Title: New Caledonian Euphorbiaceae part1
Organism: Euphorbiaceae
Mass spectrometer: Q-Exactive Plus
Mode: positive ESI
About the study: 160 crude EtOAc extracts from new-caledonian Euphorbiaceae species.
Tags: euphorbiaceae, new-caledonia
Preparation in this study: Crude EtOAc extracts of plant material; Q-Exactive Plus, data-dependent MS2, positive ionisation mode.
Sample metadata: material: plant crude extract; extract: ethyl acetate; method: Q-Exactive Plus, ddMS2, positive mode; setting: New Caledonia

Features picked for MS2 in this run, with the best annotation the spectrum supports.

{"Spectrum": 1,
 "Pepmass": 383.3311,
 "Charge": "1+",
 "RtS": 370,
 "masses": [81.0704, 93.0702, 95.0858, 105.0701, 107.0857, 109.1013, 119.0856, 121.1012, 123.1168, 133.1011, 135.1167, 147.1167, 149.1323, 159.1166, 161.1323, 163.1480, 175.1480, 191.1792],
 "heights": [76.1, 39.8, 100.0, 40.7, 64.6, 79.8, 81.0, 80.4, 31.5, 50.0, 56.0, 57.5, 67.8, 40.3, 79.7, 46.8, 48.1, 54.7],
 "ann": ["C6H9+", "C7H9+", "C7H11+", "C8H9+", "C8H11+", "C8H13+", "C9H11+", "", "C9H15+", "", "", "C11H15+", "C11H17+", "C12H15+", "C12H17+", "C12H19+", "C13H19+", ""]}
Annotation: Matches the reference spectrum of 24-oxocholesterol (LMST01010133). Formula C27H44O2, ion [M+H-H2O]+, structure CC(C)C(=O)CCC(C)C1CCC2C3CC=C4CC(O)CCC4(C)C3CCC12C. (Lipids and lipid-like molecules / Steroids and steroid derivatives)

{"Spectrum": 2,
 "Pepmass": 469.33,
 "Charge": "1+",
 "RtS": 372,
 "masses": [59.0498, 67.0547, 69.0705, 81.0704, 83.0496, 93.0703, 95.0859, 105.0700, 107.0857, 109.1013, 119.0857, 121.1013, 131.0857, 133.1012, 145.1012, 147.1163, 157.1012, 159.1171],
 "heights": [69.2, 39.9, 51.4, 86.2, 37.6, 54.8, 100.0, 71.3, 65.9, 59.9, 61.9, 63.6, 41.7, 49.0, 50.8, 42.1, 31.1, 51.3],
 "ann": ["", "C5H7+", "C5H9+", "C6H9+", "C5H7O+", "C7H9+", "C7H11+", "C8H9+", "C8H11+", "C8H13+", "C9H11+", "", "C10H11+", "", "C11H13+", "C11H15+", "C12H13+", "C12H15+"]}
Annotation: C30H44O4, [M+H]+: CC1(C(=O)O)CCC2(C)CCC3(C)C(=C2C1)CC(=O)C1C2(C)CCC(=O)C(C)(C)C2CCC13C or an isomer (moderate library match).

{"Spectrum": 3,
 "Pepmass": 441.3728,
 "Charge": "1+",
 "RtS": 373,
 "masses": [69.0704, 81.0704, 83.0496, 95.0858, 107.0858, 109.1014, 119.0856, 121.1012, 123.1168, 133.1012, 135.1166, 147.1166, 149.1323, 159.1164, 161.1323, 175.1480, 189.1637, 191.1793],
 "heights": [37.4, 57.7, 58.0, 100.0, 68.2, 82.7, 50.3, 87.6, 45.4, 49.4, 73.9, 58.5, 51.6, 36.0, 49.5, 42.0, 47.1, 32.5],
 "ann": ["C5H9+", "C6H9+", "", "C7H11+", "C8H11+", "C8H13+", "C9H11+", "", "C9H15+", "", "", "C11H15+", "C11H17+", "C12H15+", "C12H17+", "C13H19+", "C14H21+", ""]}
Annotation: [M+H-2H2O]+ of Protopanaxatriol (C30H52O4); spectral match. CC(C)=CCCC(C)(O)C1CCC2(C)C1C(O)CC1C3(C)CCC(O)C(C)(C)C3C(O)CC12C. Class: Lipids and lipid-like molecules / Prenol lipids.

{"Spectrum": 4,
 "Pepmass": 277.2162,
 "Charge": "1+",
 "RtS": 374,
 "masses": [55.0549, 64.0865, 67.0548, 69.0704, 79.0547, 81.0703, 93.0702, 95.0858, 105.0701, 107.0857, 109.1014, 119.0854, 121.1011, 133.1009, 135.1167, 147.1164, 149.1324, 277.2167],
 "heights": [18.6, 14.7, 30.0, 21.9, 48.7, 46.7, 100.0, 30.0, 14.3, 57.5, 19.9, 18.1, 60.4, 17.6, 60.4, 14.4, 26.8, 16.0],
 "ann": ["C4H7+", "", "C5H7+", "C5H9+", "C6H7+", "C6H9+", "C7H9+", "C7H11+", "C8H9+", "C8H11+", "C8H13+", "C9H11+", "", "", "", "C11H15+", "C11H17+", "C18H29O2+ (precursor)"]}
Annotation: C18H30O3, seen as [M+H-H2O]+: FA 18:3;O. The places of the oxygens and of any double bond are not determined. (fatty acid)

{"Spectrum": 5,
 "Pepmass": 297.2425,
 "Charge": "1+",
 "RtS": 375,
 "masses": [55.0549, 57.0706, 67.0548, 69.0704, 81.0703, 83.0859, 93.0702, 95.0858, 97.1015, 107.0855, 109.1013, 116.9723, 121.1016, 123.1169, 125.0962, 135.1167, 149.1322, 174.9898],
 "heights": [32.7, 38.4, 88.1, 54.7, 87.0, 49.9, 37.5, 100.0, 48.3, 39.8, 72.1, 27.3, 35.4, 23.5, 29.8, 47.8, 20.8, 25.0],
 "ann": ["C4H7+", "C4H9+", "C5H7+", "C5H9+", "C6H9+", "C6H11+", "C7H9+", "C7H11+", "C7H13+", "C8H11+", "C8H13+", "", "", "C9H15+", "C8H13O+", "", "C11H17+", ""]}
Annotation: C18H32O3, seen as [M+H]+: FA 18:2;O. Only the carbons, unsaturation and extra oxygens of the chain are known. Class: fatty acid.

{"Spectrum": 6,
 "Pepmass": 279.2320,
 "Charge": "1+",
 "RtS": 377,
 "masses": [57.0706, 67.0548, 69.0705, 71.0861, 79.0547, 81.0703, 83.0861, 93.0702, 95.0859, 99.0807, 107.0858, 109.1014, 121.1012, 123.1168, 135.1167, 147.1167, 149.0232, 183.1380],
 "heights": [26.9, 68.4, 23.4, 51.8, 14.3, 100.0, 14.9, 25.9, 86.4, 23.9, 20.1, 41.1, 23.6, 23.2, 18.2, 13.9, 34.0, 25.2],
 "ann": ["C4H9+", "C5H7+", "C5H9+", "C5H11+", "C6H7+", "C6H9+", "C6H11+", "C7H9+", "C7H11+", "C6H11O+", "C8H11+", "C8H13+", "", "C9H15+", "", "C11H15+", "", ""]}
Annotation: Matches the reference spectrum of FA 18:2;O: C18H32O3, ion [M+H-H2O]+. Belongs to fatty acid.

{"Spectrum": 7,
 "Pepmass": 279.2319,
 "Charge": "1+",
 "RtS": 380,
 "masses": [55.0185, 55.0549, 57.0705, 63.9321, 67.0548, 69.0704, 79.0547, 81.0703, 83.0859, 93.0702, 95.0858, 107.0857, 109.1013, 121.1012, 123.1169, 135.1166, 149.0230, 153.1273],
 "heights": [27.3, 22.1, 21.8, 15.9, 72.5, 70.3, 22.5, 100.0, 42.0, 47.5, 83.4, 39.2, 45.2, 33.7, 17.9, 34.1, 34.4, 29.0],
 "ann": ["", "C4H7+", "C4H9+", "", "C5H7+", "C5H9+", "C6H7+", "C6H9+", "C6H11+", "C7H9+", "C7H11+", "C8H11+", "C8H13+", "", "C9H15+", "", "", ""]}
Annotation: Lipid FA 18:2;O (C18H32O3, [M+H-H2O]+), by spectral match. Compound class: fatty acid.

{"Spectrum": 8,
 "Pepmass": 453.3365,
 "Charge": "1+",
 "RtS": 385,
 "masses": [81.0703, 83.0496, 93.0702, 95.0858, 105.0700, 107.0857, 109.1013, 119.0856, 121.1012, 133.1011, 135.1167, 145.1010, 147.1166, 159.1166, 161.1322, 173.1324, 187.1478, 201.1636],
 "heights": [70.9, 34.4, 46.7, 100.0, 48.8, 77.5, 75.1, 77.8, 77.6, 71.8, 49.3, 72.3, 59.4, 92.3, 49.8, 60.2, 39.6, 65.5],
 "ann": ["C6H9+", "", "C7H9+", "C7H11+", "C8H9+", "C8H11+", "C8H13+", "C9H11+", "", "", "", "C11H13+", "C11H15+", "C12H15+", "C12H17+", "C13H17+", "C14H19+", "C15H21+"]}
Annotation: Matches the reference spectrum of enoxolone. Formula C30H46O4, ion [M+H-H2O]+, structure C1CC(C)(C(=O)O)CC2C3=CC(=O)C4C5(C)CCC(O)C(C)(C)C5CCC4(C)C3(C)CCC12C. Compound class: Lipids and lipid-like molecules > Prenol lipids.

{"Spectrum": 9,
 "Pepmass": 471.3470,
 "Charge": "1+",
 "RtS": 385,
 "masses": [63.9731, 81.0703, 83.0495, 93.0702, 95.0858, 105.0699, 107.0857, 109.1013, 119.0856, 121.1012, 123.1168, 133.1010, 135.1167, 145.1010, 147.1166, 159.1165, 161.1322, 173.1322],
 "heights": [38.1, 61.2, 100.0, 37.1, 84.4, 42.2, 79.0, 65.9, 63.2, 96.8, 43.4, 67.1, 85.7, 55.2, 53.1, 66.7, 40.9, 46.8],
 "ann": ["", "C6H9+", "C5H7O+", "C7H9+", "C7H11+", "C8H9+", "C8H11+", "C8H13+", "C9H11+", "", "C9H15+", "", "", "C11H13+", "C11H15+", "C12H15+", "C12H17+", "C13H17+"]}
Annotation: Level 3: C30H46O4 | [M+H]+ | Zizyberanalic acid or isomer | C=C(C)C1CCC2(C(=O)O)CCC3(C)C(CCC4C5(C)C(C=O)C(O)C(C)(C)C5CCC43C)C12 The spectrum does not separate it from Enoxolone (CC1(C(=O)O)CCC2(C)CCC3(C)C(=C2C1)CC(=O)C1C2(C)CCC(O)C(C)(C)C2CCC13C). Compound class: Lipids and lipid-like molecules > Prenol lipids.

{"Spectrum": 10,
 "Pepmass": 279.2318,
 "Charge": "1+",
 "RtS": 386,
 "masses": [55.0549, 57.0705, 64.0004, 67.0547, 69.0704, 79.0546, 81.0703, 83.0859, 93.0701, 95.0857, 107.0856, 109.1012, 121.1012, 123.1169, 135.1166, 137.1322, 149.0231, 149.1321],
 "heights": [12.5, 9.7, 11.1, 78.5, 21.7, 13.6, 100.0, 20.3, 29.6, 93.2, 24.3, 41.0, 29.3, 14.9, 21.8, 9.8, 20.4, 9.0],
 "ann": ["C4H7+", "C4H9+", "", "C5H7+", "C5H9+", "C6H7+", "C6H9+", "C6H11+", "C7H9+", "C7H11+", "C8H11+", "C8H13+", "", "C9H15+", "", "C10H17+", "", "C11H17+"]}
Annotation: Lipid FA 18:2;O (C18H32O3, [M+H-H2O]+), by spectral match. Only the carbons, unsaturation and extra oxygens of the chain are known. Compound class: fatty acid.

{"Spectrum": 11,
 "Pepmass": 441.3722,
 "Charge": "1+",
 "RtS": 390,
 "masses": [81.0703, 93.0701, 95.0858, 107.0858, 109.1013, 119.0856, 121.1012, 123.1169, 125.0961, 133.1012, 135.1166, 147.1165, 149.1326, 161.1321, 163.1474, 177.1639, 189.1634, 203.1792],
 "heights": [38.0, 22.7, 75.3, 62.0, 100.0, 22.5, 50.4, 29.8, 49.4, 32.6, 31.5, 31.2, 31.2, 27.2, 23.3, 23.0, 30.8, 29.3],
 "ann": ["C6H9+", "C7H9+", "C7H11+", "C8H11+", "C8H13+", "C9H11+", "", "C9H15+", "C8H13O+", "", "", "C11H15+", "C11H17+", "C12H17+", "C12H19+", "C13H21+", "C14H21+", "C15H23+"]}
Annotation: Formula C30H48O2, ion [M+H]+. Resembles 22-Hydoxy-2-hopen-1-one (CC(C)(O)C1CCC2(C)C1CCC1(C)C2CCC2C3(C)C(=O)C=CC(C)(C)C3CCC21C) but not peak for peak; possibly an isomer.

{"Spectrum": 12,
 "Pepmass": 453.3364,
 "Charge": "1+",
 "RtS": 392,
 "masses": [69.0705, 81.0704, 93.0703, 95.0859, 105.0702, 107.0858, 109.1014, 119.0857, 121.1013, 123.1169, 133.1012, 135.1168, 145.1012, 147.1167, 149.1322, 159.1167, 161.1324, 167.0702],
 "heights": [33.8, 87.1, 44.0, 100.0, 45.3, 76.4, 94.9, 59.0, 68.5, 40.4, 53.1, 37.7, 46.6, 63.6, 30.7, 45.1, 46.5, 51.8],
 "ann": ["C5H9+", "C6H9+", "C7H9+", "C7H11+", "C8H9+", "C8H11+", "C8H13+", "C9H11+", "", "C9H15+", "", "", "C11H13+", "C11H15+", "C11H17+", "C12H15+", "C12H17+", ""]}
Annotation: Neutral formula C30H46O4 ([M+H-H2O]+); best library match enoxolone, SMILES CC1(C(=O)O)CCC2(C)CCC3(C)C(=CC(=O)C4C5(C)CCC(O)C(C)(C)C5CCC43C)C2C1. Compound class: Prenol lipids.

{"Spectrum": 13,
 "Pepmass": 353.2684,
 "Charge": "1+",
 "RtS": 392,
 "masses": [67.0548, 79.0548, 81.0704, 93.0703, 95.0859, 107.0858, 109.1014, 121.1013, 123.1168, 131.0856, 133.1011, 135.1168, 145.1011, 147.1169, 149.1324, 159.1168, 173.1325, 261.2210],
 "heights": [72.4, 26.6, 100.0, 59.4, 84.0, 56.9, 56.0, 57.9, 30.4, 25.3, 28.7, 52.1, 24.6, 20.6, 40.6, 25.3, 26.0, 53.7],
 "ann": ["C5H7+", "C6H7+", "C6H9+", "C7H9+", "C7H11+", "C8H11+", "C8H13+", "", "C9H15+", "C10H11+", "", "", "C11H13+", "C11H15+", "C11H17+", "C12H15+", "C13H17+", "C18H29O+ (loss of C3H8O3)"]}
Annotation: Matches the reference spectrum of MG 18:3: C21H36O4, ion [M+H]+. Double-bond position and branching are not determined. Class: monoacylglycerol.

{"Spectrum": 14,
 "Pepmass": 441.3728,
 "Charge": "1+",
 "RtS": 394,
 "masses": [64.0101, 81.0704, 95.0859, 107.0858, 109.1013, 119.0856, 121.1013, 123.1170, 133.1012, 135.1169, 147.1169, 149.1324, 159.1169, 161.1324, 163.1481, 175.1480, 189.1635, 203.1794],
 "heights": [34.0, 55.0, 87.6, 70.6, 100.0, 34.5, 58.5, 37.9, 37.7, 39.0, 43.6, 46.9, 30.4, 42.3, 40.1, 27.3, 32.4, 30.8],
 "ann": ["", "C6H9+", "C7H11+", "C8H11+", "C8H13+", "C9H11+", "", "C9H15+", "", "", "C11H15+", "C11H17+", "C12H15+", "C12H17+", "C12H19+", "C13H19+", "C14H21+", "C15H23+"]}
Annotation: [M+H]+ of C30H48O2. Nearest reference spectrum 22-Hydoxy-2-hopen-1-one, CC(C)(O)C1CCC2(C)C1CCC1(C)C2CCC2C3(C)C(=O)C=CC(C)(C)C3CCC21C; the fit is partial, so an isomer is as likely.

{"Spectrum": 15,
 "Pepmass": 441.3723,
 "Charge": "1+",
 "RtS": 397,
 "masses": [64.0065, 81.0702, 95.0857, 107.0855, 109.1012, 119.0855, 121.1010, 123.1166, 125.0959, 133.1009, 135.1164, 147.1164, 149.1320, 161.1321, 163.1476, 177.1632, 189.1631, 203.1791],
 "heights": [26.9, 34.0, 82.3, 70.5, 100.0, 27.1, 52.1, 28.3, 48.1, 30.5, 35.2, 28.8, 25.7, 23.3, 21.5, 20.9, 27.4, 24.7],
 "ann": ["", "C6H9+", "C7H11+", "C8H11+", "C8H13+", "C9H11+", "", "C9H15+", "C8H13O+", "", "", "C11H15+", "C11H17+", "C12H17+", "C12H19+", "C13H21+", "C14H21+", "C15H23+"]}
Annotation: C30H48O2, [M+H]+: 22-Hydoxy-2-hopen-1-one or an isomer (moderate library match). CC(C)(O)C1CCC2(C)C1CCC1(C)C2CCC2C3(C)C(=O)C=CC(C)(C)C3CCC21C

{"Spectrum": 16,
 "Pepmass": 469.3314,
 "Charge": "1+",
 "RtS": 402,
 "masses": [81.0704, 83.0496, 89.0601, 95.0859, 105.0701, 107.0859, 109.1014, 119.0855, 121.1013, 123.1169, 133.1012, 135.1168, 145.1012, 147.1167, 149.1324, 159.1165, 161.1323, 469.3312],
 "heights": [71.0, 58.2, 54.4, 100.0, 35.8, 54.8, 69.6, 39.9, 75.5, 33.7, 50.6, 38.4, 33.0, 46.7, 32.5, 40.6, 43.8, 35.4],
 "ann": ["C6H9+", "C5H7O+", "", "C7H11+", "C8H9+", "C8H11+", "C8H13+", "C9H11+", "", "C9H15+", "", "", "C11H13+", "C11H15+", "C11H17+", "C12H15+", "C12H17+", "C30H45O4+ (precursor)"]}
Annotation: Level 3: C30H44O4 | [M+H]+ | CC1(C(=O)O)CCC2(C)CCC3(C)C(=C2C1)CC(=O)C1C2(C)CCC(=O)C(C)(C)C2CCC13C or isomer

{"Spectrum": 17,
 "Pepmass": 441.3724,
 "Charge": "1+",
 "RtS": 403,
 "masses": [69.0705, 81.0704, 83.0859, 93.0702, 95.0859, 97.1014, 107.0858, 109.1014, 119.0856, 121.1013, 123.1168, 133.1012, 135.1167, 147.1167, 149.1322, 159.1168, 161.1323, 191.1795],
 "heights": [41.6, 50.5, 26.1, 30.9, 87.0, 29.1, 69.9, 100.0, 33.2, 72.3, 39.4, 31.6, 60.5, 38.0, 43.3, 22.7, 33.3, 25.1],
 "ann": ["C5H9+", "C6H9+", "C6H11+", "C7H9+", "C7H11+", "", "C8H11+", "C8H13+", "C9H11+", "", "C9H15+", "", "", "C11H15+", "C11H17+", "C12H15+", "C12H17+", ""]}
Annotation: C30H52O4, seen as [M+H-2H2O]+. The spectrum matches Protopanaxatriol, CC(C)=CCCC(C)(O)C1CCC2(C)C1C(O)CC1C3(C)CCC(O)C(C)(C)C3C(O)CC12C (MSI level 2). Regioisomers cannot be ruled out by MS2. (Lipids and lipid-like molecules / Prenol lipids)

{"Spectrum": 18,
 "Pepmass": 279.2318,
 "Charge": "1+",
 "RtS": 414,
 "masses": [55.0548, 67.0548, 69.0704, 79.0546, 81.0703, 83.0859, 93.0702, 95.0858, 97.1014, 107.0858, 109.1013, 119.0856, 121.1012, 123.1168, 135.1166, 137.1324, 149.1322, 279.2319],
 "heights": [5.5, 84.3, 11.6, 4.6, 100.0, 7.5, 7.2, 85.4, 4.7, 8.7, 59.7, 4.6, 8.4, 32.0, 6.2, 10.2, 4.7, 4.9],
 "ann": ["C4H7+", "C5H7+", "C5H9+", "C6H7+", "C6H9+", "C6H11+", "C7H9+", "C7H11+", "C7H13+", "C8H11+", "C8H13+", "C9H11+", "", "C9H15+", "", "C10H17+", "C11H17+", "C18H31O2+ (precursor)"]}
Annotation: FA 18:2;O, C18H32O3, [M+H-H2O]+ (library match). Only the carbons, unsaturation and extra oxygens of the chain are known. Belongs to fatty acid.

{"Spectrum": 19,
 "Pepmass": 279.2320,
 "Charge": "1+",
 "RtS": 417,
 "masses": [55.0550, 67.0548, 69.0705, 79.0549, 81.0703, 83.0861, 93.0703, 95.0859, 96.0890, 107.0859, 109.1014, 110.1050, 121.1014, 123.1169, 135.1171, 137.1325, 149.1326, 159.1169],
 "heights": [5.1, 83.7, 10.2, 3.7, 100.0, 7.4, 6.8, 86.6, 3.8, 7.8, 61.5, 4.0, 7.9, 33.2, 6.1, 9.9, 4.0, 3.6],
 "ann": ["C4H7+", "C5H7+", "C5H9+", "C6H7+", "C6H9+", "C6H11+", "C7H9+", "C7H11+", "", "C8H11+", "C8H13+", "", "", "C9H15+", "", "C10H17+", "C11H17+", ""]}
Annotation: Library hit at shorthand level: FA 18:2;O | C18H32O3 | [M+H-H2O]+. Class: fatty acid.

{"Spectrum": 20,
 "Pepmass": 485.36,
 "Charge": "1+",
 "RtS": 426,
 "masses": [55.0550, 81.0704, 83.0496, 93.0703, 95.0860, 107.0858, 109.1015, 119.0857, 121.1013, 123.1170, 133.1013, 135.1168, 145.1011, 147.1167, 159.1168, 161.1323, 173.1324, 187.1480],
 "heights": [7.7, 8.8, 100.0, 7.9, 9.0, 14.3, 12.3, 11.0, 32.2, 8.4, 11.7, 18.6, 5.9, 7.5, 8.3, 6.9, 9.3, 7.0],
 "ann": ["", "C6H9+", "C5H7O+", "C7H9+", "C7H11+", "C8H11+", "C8H13+", "C9H11+", "", "C9H15+", "", "", "C11H13+", "C11H15+", "C12H15+", "C12H17+", "C13H17+", "C14H19+"]}
Annotation: [M+H]+ of C31H48O4; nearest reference COC(=O)C1(C)CCC2(C)CCC3(C)C(=C2C1)CC(=O)C1C2(C)CCC(O)C(C)(C)C2CCC13C, or a close isomer. Could also be Methyl glycyrrhetinate (COC(=O)C1(C)CCC2(C)CCC3(C)C(=CC(=O)C4C5(C)CCC(O)C(C)(C)C5CCC43C)C2C1).

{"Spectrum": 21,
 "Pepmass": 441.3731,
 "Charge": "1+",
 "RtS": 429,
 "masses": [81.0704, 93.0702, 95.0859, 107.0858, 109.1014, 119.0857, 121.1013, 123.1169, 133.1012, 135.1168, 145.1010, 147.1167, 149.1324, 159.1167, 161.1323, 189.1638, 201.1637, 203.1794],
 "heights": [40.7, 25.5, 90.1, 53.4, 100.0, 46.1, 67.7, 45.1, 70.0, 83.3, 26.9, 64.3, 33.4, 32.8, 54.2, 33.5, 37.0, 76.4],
 "ann": ["C6H9+", "C7H9+", "C7H11+", "C8H11+", "C8H13+", "C9H11+", "", "C9H15+", "", "", "C11H13+", "C11H15+", "C11H17+", "C12H15+", "C12H17+", "C14H21+", "C15H21+", "C15H23+"]}
Annotation: 22-Hydoxy-2-hopen-1-one, C30H48O2, [M+H]+, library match (level 2). SMILES CC(C)(O)C1CCC2(C)C1CCC1(C)C2CCC2C3(C)C(=O)C=CC(C)(C)C3CCC21C

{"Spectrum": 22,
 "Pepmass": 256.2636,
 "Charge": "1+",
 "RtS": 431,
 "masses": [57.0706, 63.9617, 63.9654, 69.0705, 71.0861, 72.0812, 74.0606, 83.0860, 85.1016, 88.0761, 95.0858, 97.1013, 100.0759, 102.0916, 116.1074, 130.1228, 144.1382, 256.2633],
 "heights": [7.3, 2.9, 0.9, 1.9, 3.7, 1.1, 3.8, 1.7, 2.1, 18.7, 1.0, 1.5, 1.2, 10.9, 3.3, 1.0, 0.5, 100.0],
 "ann": ["C4H9+", "", "", "C5H9+", "C5H11+", "", "C3H8NO+", "C6H11+", "C6H13+", "C4H10NO+", "C7H11+", "C7H13+", "C5H10NO+", "C5H12NO+", "C6H14NO+", "C7H16NO+", "C8H18NO+", "C16H34NO+ (precursor)"]}
Annotation: Level 2: Palmitamide | C16H33NO | [M+H]+ | CCCCCCCCCCCCCCCC(N)=O Shorthand FA 16:0 amide. Chain isomers are possible. Class: Fatty Acyls.

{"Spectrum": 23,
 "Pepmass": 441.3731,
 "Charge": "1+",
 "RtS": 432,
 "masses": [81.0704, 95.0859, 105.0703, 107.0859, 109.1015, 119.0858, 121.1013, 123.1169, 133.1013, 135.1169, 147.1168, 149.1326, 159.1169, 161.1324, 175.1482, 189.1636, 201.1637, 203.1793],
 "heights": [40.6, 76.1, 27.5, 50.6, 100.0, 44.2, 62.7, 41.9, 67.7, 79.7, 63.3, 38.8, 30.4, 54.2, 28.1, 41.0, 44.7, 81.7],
 "ann": ["C6H9+", "C7H11+", "C8H9+", "C8H11+", "C8H13+", "C9H11+", "", "C9H15+", "", "", "C11H15+", "C11H17+", "C12H15+", "C12H17+", "C13H19+", "C14H21+", "C15H21+", "C15H23+"]}
Annotation: 22-Hydoxy-2-hopen-1-one, C30H48O2, [M+H]+, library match (level 2). SMILES CC(C)(O)C1CCC2(C)C1CCC1(C)C2CCC2C3(C)C(=O)C=CC(C)(C)C3CCC21C Ambiguous: Soyaspongenol C (CC1(C)C=CC2(C)CCC3(C)C(=CCC4C5(C)CCC(O)C(C)(CO)C5CCC43C)C2C1) fits too.

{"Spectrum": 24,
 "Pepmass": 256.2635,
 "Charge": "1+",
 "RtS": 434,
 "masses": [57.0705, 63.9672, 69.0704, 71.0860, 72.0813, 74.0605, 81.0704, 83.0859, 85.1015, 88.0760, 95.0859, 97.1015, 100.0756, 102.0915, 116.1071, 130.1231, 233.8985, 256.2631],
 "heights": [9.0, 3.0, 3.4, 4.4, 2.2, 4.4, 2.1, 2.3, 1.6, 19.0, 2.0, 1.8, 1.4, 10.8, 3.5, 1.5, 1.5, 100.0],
 "ann": ["C4H9+", "", "C5H9+", "C5H11+", "C4H10N+", "C3H8NO+", "C6H9+", "C6H11+", "C6H13+", "C4H10NO+", "C7H11+", "C7H13+", "C5H10NO+", "C5H12NO+", "C6H14NO+", "C7H16NO+", "", "C16H34NO+ (precursor)"]}
Annotation: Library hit: Palmitamide; C16H33NO; [M+H]+; C(CCCCCCCCCCCCCC)C(N)=O. Shorthand FA 16:0 amide. Chain isomers are possible. (Fatty Acyls)

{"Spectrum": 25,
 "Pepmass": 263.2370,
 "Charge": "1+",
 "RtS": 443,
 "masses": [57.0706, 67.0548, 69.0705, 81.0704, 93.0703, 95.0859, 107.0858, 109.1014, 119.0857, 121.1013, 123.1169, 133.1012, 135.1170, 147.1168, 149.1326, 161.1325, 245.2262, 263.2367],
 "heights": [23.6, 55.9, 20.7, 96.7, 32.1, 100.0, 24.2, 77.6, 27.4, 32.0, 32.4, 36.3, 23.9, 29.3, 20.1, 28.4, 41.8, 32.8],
 "ann": ["C4H9+", "C5H7+", "C5H9+", "C6H9+", "C7H9+", "C7H11+", "C8H11+", "C8H13+", "C9H11+", "", "C9H15+", "", "", "C11H15+", "C11H17+", "C12H17+", "C18H29+ (loss of H2O)", "C18H31O+ (precursor)"]}
Annotation: Level 2: 2,4,6-Tri-tert-butylphenol | C18H30O | [M+H]+ | CC(C)(C)c1cc(C(C)(C)C)c(O)c(C(C)(C)C)c1. Compound class: Benzenoids > Benzene and substituted derivatives.

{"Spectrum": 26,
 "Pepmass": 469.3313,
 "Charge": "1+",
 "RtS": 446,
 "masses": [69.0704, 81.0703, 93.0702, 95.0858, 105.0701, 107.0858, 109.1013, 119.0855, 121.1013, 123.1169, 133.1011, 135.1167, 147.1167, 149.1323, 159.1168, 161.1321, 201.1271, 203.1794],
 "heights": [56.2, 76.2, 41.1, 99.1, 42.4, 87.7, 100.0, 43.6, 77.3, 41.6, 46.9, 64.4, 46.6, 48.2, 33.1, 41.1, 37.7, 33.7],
 "ann": ["C5H9+", "C6H9+", "C7H9+", "C7H11+", "C8H9+", "C8H11+", "C8H13+", "C9H11+", "", "C9H15+", "", "", "C11H15+", "C11H17+", "C12H15+", "C12H17+", "", ""]}
Annotation: [M+H]+ of C30H44O4; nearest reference CC1(C(=O)O)CCC2(C)CCC3(C)C(=C2C1)CC(=O)C1C2(C)CCC(=O)C(C)(C)C2CCC13C, or a close isomer.

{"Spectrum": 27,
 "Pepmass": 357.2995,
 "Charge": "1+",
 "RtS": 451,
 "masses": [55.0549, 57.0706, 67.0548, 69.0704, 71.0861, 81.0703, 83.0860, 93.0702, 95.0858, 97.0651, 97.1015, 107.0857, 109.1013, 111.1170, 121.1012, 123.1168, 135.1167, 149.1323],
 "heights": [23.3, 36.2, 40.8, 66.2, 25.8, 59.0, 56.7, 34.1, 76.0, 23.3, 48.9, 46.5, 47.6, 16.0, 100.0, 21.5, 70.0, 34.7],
 "ann": ["C4H7+", "C4H9+", "C5H7+", "C5H9+", "C5H11+", "C6H9+", "C6H11+", "C7H9+", "C7H11+", "C6H9O+", "C7H13+", "C8H11+", "C8H13+", "C8H15+", "", "C9H15+", "", "C11H17+"]}
Annotation: MG 18:1, C21H40O4, [M+H]+ (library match). The chain is known only by its carbons and double bonds. (monoacylglycerol)

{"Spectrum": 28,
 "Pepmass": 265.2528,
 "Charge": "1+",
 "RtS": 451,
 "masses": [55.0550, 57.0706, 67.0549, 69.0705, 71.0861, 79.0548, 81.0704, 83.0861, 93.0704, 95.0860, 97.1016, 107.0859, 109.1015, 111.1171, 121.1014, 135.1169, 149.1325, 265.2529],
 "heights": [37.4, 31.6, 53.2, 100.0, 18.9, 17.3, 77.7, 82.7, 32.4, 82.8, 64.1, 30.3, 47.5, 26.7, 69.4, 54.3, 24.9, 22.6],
 "ann": ["C4H7+", "C4H9+", "C5H7+", "C5H9+", "C5H11+", "C6H7+", "C6H9+", "C6H11+", "C7H9+", "C7H11+", "C7H13+", "C8H11+", "C8H13+", "C8H15+", "", "", "C11H17+", "C18H33O+ (precursor)"]}
Annotation: FA 18:1, C18H34O2, [M+H-H2O]+ (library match). The chain is known only by its carbons and double bonds. Class: fatty acid.

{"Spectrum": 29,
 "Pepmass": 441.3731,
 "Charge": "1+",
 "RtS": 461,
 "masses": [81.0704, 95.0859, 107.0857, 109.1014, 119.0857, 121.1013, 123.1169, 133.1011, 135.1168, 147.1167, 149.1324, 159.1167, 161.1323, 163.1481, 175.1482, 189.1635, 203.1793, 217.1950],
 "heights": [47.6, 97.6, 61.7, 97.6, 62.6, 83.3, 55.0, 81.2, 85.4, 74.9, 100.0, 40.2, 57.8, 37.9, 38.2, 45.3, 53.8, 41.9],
 "ann": ["C6H9+", "C7H11+", "C8H11+", "C8H13+", "C9H11+", "", "C9H15+", "", "", "C11H15+", "C11H17+", "C12H15+", "C12H17+", "C12H19+", "C13H19+", "C14H21+", "C15H23+", "C16H25+"]}
Annotation: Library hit: 22-Hydoxy-2-hopen-1-one; C30H48O2; [M+H]+; CC(C)(O)C1CCC2(C)C1CCC1(C)C2CCC2C3(C)C(=O)C=CC(C)(C)C3CCC21C. No standard was run, so an isomer is possible.
